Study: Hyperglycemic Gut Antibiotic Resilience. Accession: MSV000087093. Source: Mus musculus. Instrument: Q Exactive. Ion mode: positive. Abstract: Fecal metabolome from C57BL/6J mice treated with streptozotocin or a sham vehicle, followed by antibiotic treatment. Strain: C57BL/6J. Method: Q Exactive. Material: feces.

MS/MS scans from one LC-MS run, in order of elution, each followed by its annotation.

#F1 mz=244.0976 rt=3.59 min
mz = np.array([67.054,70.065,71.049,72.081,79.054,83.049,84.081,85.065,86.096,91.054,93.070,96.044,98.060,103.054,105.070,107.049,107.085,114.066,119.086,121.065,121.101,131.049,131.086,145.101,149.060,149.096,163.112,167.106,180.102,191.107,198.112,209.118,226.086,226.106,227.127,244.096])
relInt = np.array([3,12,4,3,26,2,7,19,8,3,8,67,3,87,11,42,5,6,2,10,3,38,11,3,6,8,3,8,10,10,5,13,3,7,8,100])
label = ["","C4H8N+","C4H7O+","","C6H7+","","","C5H9O+","","","C7H9+","C5H6NO+","","C8H7+","C8H9+","C7H7O+","C8H11+","","","C8H9O+","","C9H7O+","C10H11+","","C9H9O2+","","","","","","","","","","","C14H14NO3+ (precursor)"]
-> Best ion formula, uncertain: C14H14NO3+. Estimated probability 0.51.
Possible structures for C14H14NO3 [M]+ (probability): 2-(3-hydroxypyridin-1-ium-1-yl)-3-phenylpropanoate, O=C(O)C(Cc1ccccc1)[n+]1cccc(O)c1, p=38%; something else, p=62%

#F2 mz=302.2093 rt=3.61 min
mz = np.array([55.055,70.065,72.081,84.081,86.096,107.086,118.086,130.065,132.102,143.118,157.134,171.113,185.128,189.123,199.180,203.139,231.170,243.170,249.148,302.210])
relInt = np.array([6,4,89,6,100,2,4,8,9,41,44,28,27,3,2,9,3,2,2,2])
label = ["C4H7+","C4H8N+","C4H10N+","C5H10N+","C5H12N+","","C5H12NO2+","C9H8N+","C6H14NO2+","C7H15N2O+","C8H17N2O+","C8H15N2O2+","C9H17N2O2+","","","C9H19N2O3+","","","","C14H28N3O4+ (precursor)"]
-> Likely formula C14H27N3O4 ([M+H]+, ion C14H28N3O4+). Estimated probability 0.96.
Possible structures for C14H27N3O4 [M+H]+ (probability): Ala-Val-Ile, CCC(C)C(NC(=O)C(NC(=O)C(C)N)C(C)C)C(=O)O, p=17%; Ala-Val-Leu, CC(C)CC(NC(=O)C(NC(=O)C(C)N)C(C)C)C(=O)O, p=12%; something else, p=71%

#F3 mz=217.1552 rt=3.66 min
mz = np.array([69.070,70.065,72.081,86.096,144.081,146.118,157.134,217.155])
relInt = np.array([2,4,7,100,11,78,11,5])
label = ["","C4H8N+","C4H10N+","C5H12N+","","C7H16NO2+","C8H17N2O+","C10H21N2O3+ (precursor)"]
-> Likely formula C10H20N2O3 ([M+H]+, ion C10H21N2O3+). Estimated probability 0.99.

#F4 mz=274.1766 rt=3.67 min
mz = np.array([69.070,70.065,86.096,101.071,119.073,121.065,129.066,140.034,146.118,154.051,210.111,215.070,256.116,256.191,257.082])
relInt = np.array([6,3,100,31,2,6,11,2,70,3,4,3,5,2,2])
label = ["C5H9+","","C5H12N+","C4H9N2O+","","C8H9O+","C5H9N2O2+","","C7H16NO2+","","","","","",""]
-> Likely formula C12H23N3O4 ([M+H]+, ion C12H24N3O4+). Estimated probability 0.98.
Possible structures for C12H23N3O4 [M+H]+ (probability): CCC(C)C(NC(=O)C(C)NC(=O)CN)C(=O)OC (in silico), p=16%; something else, p=84%

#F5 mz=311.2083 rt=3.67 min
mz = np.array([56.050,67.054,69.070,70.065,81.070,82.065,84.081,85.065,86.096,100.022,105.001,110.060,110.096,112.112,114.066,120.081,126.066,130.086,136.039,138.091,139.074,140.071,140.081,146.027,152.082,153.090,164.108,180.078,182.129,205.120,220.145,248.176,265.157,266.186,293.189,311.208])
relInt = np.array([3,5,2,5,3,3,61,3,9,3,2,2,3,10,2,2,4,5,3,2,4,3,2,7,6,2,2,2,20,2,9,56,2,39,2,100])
label = ["C3H6N+","C5H7+","","C4H8N+","C6H9+","C5H8N+","C5H10N+","C5H9O+","C5H12N+","","","","C7H12N+","C7H14N+","","","C5H8N3O+","C6H12NO2+","C7H6NO2+","","","C7H10NO2+","","","C7H10N3O+","","","","C9H16N3O+","","C12H18N3O+","C14H22N3O+","","C14H24N3O2+","","C15H27N4O3+ (precursor)"]
-> The ion is best explained as C15H27N4O3+.

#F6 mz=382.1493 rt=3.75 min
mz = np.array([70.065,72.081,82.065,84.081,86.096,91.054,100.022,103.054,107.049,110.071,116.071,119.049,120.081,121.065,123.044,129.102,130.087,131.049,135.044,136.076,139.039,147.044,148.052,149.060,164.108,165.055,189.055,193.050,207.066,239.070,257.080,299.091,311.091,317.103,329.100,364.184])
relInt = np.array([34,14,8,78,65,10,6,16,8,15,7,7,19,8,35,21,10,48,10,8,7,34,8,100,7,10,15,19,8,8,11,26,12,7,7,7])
label = ["","","","","","C7H7+","","C8H7+","C7H7O+","","","C8H7O+","","C8H9O+","C7H7O2+","","","C9H7O+","C8H7O2+","","C7H7O3+","C9H7O2+","","C9H9O2+","C10H14NO+","C9H9O3+","C11H9O3+","C10H9O4+","C11H11O4+","C15H11O3+","C15H13O4+","C17H15O5+","C18H15O5+","C17H17O6+","",""]
-> Ion formula C18H24NO8+; adduct and structure open. Estimated probability 1.00.

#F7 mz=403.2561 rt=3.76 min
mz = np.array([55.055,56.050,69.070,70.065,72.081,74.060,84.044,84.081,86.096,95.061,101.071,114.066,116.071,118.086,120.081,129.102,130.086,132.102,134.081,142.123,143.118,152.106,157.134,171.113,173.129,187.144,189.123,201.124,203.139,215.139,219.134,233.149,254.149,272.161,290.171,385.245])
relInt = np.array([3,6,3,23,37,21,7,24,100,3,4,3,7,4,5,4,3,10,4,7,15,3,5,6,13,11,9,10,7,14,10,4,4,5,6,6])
label = ["","C3H6N+","","C4H8N+","C4H10N+","C3H8NO+","C4H6NO+","C5H10N+","C5H12N+","","C4H9N2O+","","C5H10NO2+","","C8H10N+","","","C6H14NO2+","","C8H16NO+","C7H15N2O+","","C8H17N2O+","C8H15N2O2+","C8H17N2O2+","C9H19N2O2+","C8H17N2O3+","C9H17N2O3+","C9H19N2O3+","C10H19N2O3+","C9H19N2O4+","C10H21N2O4+","","C12H22N3O4+","C12H24N3O5+","C18H33N4O5+"]
-> Likely formula C18H34N4O6 ([M+H]+, ion C18H35N4O6+). Estimated probability 0.97.

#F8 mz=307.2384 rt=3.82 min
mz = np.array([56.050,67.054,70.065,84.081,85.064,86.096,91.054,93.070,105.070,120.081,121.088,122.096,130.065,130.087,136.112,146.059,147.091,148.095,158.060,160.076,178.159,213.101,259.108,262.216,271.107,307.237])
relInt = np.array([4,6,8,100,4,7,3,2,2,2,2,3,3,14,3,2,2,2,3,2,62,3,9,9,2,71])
label = ["","C5H7+","C4H8N+","C5H10N+","","C5H12N+","","","","","","","","C6H12NO2+","","","","","","","C12H20N+","","","C17H28NO+","","C18H31N2O2+ (precursor)"]
-> Ion formula C18H31N2O2+; adduct and structure open. Estimated probability 0.98.

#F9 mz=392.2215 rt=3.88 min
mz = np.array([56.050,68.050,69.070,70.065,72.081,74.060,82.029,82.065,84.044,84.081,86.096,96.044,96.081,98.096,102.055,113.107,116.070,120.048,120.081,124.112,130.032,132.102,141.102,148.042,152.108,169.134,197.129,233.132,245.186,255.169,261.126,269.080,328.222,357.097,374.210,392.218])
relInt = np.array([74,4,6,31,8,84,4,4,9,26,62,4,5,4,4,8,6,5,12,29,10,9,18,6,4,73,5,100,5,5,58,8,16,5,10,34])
label = ["C3H6N+","C4H6N+","C5H9+","C4H8N+","C4H10N+","C3H8NO+","C4H4NO+","","C4H6NO+","C5H10N+","C5H12N+","C5H6NO+","C6H10N+","C6H12N+","C4H8NO2+","C6H13N2+","C5H10NO2+","C4H10NOS+","C8H10N+","C8H14N+","C5H8NOS+","C6H14NO2+","C7H13N2O+","C5H10NO2S+","C9H14NO+","C9H17N2O+","C10H17N2O2+","C10H21N2O2S+","C12H25N2O3+","C13H23N2O3+","C11H21N2O3S+","","C16H30N3O4+","","C17H32N3O4S+","C17H34N3O5S+ (precursor)"]
-> Likely formula C17H33N3O5S ([M+H]+, ion C17H34N3O5S+). Estimated probability 1.00.

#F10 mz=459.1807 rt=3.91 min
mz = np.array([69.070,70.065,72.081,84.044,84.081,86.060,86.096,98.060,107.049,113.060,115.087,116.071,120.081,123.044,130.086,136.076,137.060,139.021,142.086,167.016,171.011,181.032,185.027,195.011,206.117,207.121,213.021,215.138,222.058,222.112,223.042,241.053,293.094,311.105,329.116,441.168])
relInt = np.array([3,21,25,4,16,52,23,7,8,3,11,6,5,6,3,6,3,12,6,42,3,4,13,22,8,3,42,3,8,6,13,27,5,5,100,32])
label = ["","C4H8N+","C4H10N+","","C5H10N+","C4H8NO+","C5H12N+","C5H8NO+","C7H7O+","","C5H11N2O+","C5H10NO2+","C8H10N+","C7H7O2+","","C8H10NO+","","C7H7OS+","C7H12NO2+","C8H7O2S+","","C9H9O2S+","C8H9O3S+","C9H7O3S+","C12H16NO2+","","C9H9O4S+","","C11H12NO2S+","C12H16NO3+","C11H11O3S+","C11H13O4S+","C14H17N2O3S+","C14H19N2O4S+","C14H21N2O5S+","C20H29N2O7S+"]
-> Likely formula C20H30N2O8S ([M+H]+, ion C20H31N2O8S+). Estimated probability 0.95.

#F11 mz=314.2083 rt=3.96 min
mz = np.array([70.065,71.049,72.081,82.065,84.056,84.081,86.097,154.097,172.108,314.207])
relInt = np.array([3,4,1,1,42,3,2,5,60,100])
label = ["C4H8N+","C4H7O+","","","C3H6N3+","C5H10N+","","C7H12N3O+","C7H14N3O2+","C15H28N3O4+ (precursor)"]
-> Likely formula C15H27N3O4 ([M+H]+, ion C15H28N3O4+). Estimated probability 0.74.
Possible structures for C15H27N3O4 [M+H]+ (probability): CC(C)=CCCC(C(=O)O)C1CN(CC(O)CCO)C(=N)N1, p=45%; CC(C)CC1CC(C(=O)O)C2CN(CC(O)CCO)C(=N)N12 (in silico), p=3%; something else, p=52%

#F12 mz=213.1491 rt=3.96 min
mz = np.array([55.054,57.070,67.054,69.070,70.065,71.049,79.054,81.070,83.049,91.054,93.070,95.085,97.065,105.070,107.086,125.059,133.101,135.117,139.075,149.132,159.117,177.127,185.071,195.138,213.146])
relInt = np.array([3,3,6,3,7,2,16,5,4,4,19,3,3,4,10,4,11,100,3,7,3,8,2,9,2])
label = ["","","C5H7+","","","","C6H7+","C6H9+","","","C7H9+","","","","C8H11+","","C10H13+","C10H15+","","C11H17+","","C12H17O+","","C12H19O2+",""]
-> Ion formula C12H21O3+; adduct and structure open. Estimated probability 1.00.

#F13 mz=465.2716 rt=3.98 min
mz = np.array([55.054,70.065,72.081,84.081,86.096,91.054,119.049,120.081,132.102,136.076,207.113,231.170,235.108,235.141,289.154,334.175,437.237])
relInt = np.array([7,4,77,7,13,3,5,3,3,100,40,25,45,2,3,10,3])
label = ["C4H7+","","C4H10N+","C5H10N+","C5H12N+","","C8H7O+","","","C8H10NO+","C11H15N2O2+","C11H23N2O3+","C12H15N2O3+","","","C17H24N3O4+",""]
-> Likely formula C23H36N4O6 ([M+H]+, ion C23H37N4O6+). Estimated probability 0.98.

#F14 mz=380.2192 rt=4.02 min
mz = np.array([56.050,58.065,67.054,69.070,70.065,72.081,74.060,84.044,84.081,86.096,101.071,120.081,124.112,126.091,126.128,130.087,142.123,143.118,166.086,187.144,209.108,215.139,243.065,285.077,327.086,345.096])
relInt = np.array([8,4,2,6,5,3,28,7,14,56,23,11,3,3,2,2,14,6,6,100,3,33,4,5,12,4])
label = ["C3H6N+","C3H8N+","","C5H9+","C4H8N+","","C3H8NO+","C4H6NO+","C5H10N+","C5H12N+","C4H9N2O+","C8H10N+","","","","","C8H16NO+","C7H15N2O+","C9H12NO2+","C9H19N2O2+","","C10H19N2O3+","","","",""]
-> Likely formula C19H29N3O5 ([M+H]+, ion C19H30N3O5+). Estimated probability 0.97.
Possible structures for C19H29N3O5 [M+H]+ (probability): Thr-Ile-Phe, CCC(C)C(NC(=O)C(N)C(C)O)C(=O)NC(Cc1ccccc1)C(=O)O, p=44%; Thr-Leu-Phe, CC(C)CC(NC(=O)C(N)C(C)O)C(=O)NC(Cc1ccccc1)C(=O)O, p=7%; something else, p=49%

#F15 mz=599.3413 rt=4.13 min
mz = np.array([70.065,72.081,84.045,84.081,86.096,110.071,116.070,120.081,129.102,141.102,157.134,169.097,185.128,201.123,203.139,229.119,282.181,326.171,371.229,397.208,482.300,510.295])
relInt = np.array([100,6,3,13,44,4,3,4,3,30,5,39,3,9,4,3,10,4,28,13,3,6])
label = ["C4H8N+","C4H10N+","","C5H10N+","C5H12N+","C5H8N3+","","","","C7H13N2O+","C8H17N2O+","C8H13N2O2+","","C9H17N2O3+","","","C14H24N3O3+","","","C18H29N4O6+","",""]
-> Likely formula C27H46N6O9 ([M+H]+, ion C27H47N6O9+). Class: Polypeptides. Estimated probability 0.98.

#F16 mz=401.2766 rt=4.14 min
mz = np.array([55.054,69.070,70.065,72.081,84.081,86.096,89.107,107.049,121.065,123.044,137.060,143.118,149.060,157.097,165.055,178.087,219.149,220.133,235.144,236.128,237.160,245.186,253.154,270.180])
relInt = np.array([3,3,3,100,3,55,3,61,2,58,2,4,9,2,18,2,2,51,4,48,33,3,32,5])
label = ["","","","C4H10N+","","C5H12N+","","C7H7O+","","C7H7O2+","","","C9H9O2+","","C9H9O3+","","","C13H18NO2+","","","C13H21N2O2+","","C13H21N2O3+","C13H24N3O3+"]
-> Likely formula C19H36N4O5 ([M+H]+, ion C19H37N4O5+). Estimated probability 0.92.

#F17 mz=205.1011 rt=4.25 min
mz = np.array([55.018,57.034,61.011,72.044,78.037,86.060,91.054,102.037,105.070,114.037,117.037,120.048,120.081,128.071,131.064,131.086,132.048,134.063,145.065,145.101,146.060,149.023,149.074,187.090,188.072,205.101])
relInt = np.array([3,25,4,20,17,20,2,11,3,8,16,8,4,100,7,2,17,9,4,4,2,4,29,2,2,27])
label = ["","C3H5O+","C2H5S+","C3H6NO+","C2H8NS+","C4H8NO+","","C4H8NS+","","C5H8NS+","C5H9OS+","C4H10NOS+","","C6H10NO2+","C5H11N2S+","","C5H10NOS+","C5H12NOS+","","","","","C5H13N2OS+","","","C8H17N2O2S+ (precursor)"]
-> Ion formula C8H17N2O2S+; adduct and structure open. Estimated probability 0.97.

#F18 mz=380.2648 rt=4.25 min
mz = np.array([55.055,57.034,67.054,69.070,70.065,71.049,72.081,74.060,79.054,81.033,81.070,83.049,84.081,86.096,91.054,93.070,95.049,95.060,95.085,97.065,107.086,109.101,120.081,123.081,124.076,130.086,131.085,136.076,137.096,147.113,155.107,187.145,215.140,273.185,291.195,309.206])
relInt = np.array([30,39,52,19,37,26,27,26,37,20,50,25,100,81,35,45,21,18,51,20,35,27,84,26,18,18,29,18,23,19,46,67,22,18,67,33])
label = ["C4H7+","C3H5O+","C5H7+","C5H9+","","C4H7O+","","","C6H7+","C5H5O+","C6H9+","C5H7O+","","","C7H7+","C7H9+","C6H7O+","","C7H11+","C6H9O+","C8H11+","C8H13+","","C8H11O+","","","C10H11+","","C9H13O+","","C9H15O2+","","","","C18H27O3+","C18H29O4+"]
-> Ion formula C18H38NO7+; adduct and structure open. Estimated probability 0.92.
